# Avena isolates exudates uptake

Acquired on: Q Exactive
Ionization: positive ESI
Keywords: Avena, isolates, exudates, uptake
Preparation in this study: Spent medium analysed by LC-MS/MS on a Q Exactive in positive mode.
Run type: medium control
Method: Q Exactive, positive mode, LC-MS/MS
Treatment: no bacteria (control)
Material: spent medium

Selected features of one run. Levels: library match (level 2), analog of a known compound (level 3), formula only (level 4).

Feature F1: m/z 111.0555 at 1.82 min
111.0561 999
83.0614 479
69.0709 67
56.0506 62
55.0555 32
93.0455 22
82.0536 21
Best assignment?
Peaks explained: 83.0614 C4H7N2+, 56.0506 C3H6N+. [M+H]+ of 1-Acetylimidazole (C5H6N2O); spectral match. CC(=O)n1ccnc1

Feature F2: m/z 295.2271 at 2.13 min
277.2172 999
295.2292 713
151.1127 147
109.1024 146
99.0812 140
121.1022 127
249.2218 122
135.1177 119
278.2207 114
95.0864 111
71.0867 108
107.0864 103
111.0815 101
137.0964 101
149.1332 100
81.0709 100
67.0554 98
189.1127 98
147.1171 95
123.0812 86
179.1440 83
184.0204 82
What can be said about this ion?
Losses: H2O (water) to 277.2172, CH2O2 (formic acid (or H2O + CO)) to 249.2218. [M+H]+ of C18H30O3. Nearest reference: FA 18:3;O; the fit is partial.

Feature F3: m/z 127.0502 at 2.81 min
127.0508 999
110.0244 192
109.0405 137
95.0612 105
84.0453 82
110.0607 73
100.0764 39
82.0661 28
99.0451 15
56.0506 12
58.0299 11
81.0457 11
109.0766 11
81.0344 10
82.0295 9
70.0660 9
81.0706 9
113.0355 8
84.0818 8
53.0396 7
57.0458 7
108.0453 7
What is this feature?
The precursor loses H3N (ammonia) to 110.0244, H2O (water) to 109.0405. [M+H]+ of C5H6N2O2. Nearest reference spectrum Thymine, Cc1cnc(O)nc1O; the fit is partial, so an isomer is as likely.

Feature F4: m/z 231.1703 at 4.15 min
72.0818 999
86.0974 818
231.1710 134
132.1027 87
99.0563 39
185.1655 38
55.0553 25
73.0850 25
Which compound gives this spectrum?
Fragments: 86.0974 C5H12N+, 72.0818 C4H10N+. Level 2: ValylIsoleucine | C11H22N2O3 | [M+H]+ | CCC(C)C(NC(=O)C(N)C(C)C)C(=O)O Regioisomers cannot be ruled out by MS2.

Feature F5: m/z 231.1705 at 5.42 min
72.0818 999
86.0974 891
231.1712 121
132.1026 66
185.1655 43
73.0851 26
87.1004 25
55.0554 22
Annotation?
Diagnostic: 86.0974 leucine/isoleucine immonium, 72.0818 valine immonium. ValylIsoleucine, C11H22N2O3, [M+H]+, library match (level 2). SMILES CCC(C)C(NC(=O)C(N)C(C)C)C(=O)O Could also be Leucylvaline (CC(C)CC(N)C(=O)NC(C(=O)O)C(C)C).

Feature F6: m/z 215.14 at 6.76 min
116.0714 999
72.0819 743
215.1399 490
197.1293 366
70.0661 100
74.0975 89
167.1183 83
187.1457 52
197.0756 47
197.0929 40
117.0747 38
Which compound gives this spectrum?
Main product ions: 116.0714 C5H10NO2+, 72.0819 C4H10N+, 70.0661 C4H8N+. Formula C10H18N2O3, ion [M+H]+. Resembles Valylproline (C(=O)(O)C1CCCN1C(=O)C(N)C(C)C) but not peak for peak; possibly an isomer.

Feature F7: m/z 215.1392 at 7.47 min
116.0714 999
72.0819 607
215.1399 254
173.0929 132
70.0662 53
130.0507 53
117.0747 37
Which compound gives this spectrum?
Main product ions: 116.0714 C5H10NO2+, 72.0819 C4H10N+, 70.0662 C4H8N+. Valylproline, C10H18N2O3, [M+H]+, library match (level 2). SMILES CC(C)C(N)C(=O)N1CCCC1C(=O)O

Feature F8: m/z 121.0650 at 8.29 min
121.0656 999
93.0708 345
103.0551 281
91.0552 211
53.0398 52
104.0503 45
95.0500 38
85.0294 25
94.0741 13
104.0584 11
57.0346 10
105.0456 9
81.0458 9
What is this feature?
Fragments: 103.0551 C8H7+, 93.0708 C7H9+. The ion is best explained as C8H9O+.

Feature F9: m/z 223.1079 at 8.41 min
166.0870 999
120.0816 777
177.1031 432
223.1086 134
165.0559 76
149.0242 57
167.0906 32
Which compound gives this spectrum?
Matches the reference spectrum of Glycyl-L-phenylalanine. Formula C11H14N2O3, ion [M+H]+, structure NCC(=O)NC(Cc1ccccc1)C(=O)O.

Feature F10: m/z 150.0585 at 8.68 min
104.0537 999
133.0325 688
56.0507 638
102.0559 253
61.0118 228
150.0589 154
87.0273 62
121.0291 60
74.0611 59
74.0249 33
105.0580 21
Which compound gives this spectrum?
Losses: H3N (ammonia) to 133.0325, CH2O2 (formic acid (or H2O + CO)) to 104.0537, CH4S (methanethiol) to 102.0559. [M+H]+, C5H11NO2S, CSCCC(N)C(=O)O, Methionine [level 2]

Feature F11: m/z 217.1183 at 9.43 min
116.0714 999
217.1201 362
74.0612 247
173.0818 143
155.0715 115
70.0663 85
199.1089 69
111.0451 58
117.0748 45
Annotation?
Losses: H2O (water) to 199.1089. Characteristic ions: 70.0663 pyrrolinium (proline/pyrrolidine immonium). Tentative: H-thr-pro-oh (C9H16N2O4, [M+H]+), CC(O)C(N)C(=O)N1CCCC1C(=O)O, or a close isomer.

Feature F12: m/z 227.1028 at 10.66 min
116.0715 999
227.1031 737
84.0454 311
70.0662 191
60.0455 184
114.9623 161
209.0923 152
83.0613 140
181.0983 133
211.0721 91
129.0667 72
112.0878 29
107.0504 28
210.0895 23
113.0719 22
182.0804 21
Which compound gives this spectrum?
Main product ions: 116.0715 C5H10NO2+, 84.0454 C4H6NO+. Level 3: C10H14N2O4 | [M+H]+ | PyroGlu-Pro or isomer | O=C1CCC(C(=O)N2CCCC2C(=O)O)N1

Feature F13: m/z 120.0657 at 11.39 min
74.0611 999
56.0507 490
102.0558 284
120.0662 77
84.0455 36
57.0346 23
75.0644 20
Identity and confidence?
Assigned ions: 102.0558 C4H8NO2+, 84.0455 C4H6NO+, 74.0611 C3H8NO+, 57.0346 C3H5O+, 56.0507 C3H6N+. Neutral formula C4H9NO3 ([M+H]+); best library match threonine, SMILES CC(O)C(N)C(=O)O. The spectrum does not separate it from N-Methylserine (CNC(CO)C(=O)O).

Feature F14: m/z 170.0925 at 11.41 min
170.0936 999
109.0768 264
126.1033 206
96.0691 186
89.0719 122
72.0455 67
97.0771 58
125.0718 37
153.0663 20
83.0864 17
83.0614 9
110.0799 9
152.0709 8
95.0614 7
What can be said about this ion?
Neutral losses: H3N (ammonia) to 153.0663, CO2 (carbon dioxide) to 126.1033. 3-methylhistidine, C7H11N3O2, [M+H]+, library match (level 2). SMILES Cn1cncc1CC(N)C(=O)O Alternative with the same formula: 1-Methyl-L-histidine (Cn1cnc(CC(N)C(=O)O)c1).

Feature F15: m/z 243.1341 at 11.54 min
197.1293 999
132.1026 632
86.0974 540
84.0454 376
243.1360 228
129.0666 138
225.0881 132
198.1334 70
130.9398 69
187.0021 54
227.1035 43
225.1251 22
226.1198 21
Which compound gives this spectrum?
Fragment formulas: 225.1251 C11H17N2O3+, 197.1293 C10H17N2O2+, 132.1026 C6H14NO2+, 129.0666 C5H9N2O2+, 86.0974 C5H12N+. Tentative: PyroglutamylIsoleucine (C11H18N2O4, [M+H]+), C1CC(C(=O)NC(C(=O)O)C(C)CC)NC1=O, or a close isomer.

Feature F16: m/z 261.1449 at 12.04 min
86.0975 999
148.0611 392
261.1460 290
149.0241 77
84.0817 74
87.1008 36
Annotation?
Main product ions: 148.0611 C5H10NO4+, 86.0975 C5H12N+, 84.0817 C5H10N+. C11H20N2O5, [M+H]+: Leu-Glu or an isomer (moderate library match). CC(C)CC(N)C(=O)NC(CCC(=O)O)C(=O)O Could also be Isoleucylglutamate (CCC(C)C(N)C(=O)NC(CCC(=O)O)C(=O)O).

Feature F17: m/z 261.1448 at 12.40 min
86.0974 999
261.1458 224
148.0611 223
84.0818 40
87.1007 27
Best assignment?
Diagnostic: 86.0974 leucine/isoleucine immonium. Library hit: Leu-Glu; C11H20N2O5; [M+H]+; CC(C)CC(N)C(=O)NC(CCC(=O)O)C(=O)O. Ambiguous: Isoleucylglutamate (CCC(C)C(N)C(=O)NC(CCC(=O)O)C(=O)O) fits too.

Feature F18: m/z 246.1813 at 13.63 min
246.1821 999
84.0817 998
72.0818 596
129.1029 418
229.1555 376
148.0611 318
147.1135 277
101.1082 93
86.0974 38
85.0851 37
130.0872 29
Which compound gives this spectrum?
Characteristic ions: 72.0818 valine immonium. Formula C11H23N3O3, ion [M+H]+. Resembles Lysylvaline (CC(C)C(NC(=O)C(N)CCCCN)C(=O)O) but not peak for peak; possibly an isomer.

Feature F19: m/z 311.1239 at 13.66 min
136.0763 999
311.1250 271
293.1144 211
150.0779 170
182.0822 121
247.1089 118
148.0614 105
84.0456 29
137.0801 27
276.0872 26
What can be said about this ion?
Peaks explained: 293.1144 C14H17N2O5+, 182.0822 C9H12NO3+, 136.0763 C8H10NO+. C14H18N2O6, [M+H]+: alpha-Glutamyl-Tyrosine or an isomer (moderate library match). NC(CCC(=O)O)C(O)=NC(Cc1ccc(O)cc1)C(=O)O

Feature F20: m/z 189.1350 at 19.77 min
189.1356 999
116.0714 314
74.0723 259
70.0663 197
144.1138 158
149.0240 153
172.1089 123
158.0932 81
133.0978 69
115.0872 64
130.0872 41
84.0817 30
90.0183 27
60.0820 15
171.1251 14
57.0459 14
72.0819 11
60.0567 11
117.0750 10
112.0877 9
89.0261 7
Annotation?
Fragment formulas: 116.0714 C5H10NO2+, 70.0663 C4H8N+. Targinine, C7H16N4O2, [M+H]+, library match (level 2). SMILES CNC(=N)NCCCC(N)C(=O)O

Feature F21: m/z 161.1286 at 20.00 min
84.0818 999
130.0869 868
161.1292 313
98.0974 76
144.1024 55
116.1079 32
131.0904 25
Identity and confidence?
Main product ions: 130.0869 C6H12NO2+, 98.0974 C6H12N+, 84.0818 C5H10N+. C7H16N2O2, seen as [M+H]+. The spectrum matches N-Methyllysine, CNCCCCC(N)C(=O)O (MSI level 2).

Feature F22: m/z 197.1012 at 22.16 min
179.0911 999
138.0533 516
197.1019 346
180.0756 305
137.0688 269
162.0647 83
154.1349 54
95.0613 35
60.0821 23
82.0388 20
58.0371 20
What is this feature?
Main product ions: 179.0911 C6H12N4NaO+, 138.0533 C5H9NNaO2+. Level 2: Arginine | C6H14N4O2 | [M+Na]+ | N=C(N)NCCCC(N)C(=O)O

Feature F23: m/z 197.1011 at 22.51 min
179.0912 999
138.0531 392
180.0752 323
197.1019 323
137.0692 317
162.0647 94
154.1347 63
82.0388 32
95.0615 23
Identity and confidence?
Neutral losses: H3N (ammonia) to 180.0752, H2O (water) to 179.0912. Level 2: Arginine | C6H14N4O2 | [M+Na]+ | C(=O)(O)C(N)CCCNC(=N)N

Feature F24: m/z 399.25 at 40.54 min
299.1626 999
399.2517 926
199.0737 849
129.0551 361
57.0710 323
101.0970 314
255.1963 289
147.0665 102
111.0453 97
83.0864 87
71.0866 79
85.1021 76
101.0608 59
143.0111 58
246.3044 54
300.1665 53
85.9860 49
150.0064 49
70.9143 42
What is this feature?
Fragments: 299.1626 C12H28O6P+, 199.0737 C6H16O5P+. Formula C18H39O7P, ion [M+H]+. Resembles Tri(butoxyethyl)phosphate (CCCCOCCOP(=O)(OCCOCCCC)OCCOCCCC) but not peak for peak; possibly an isomer.
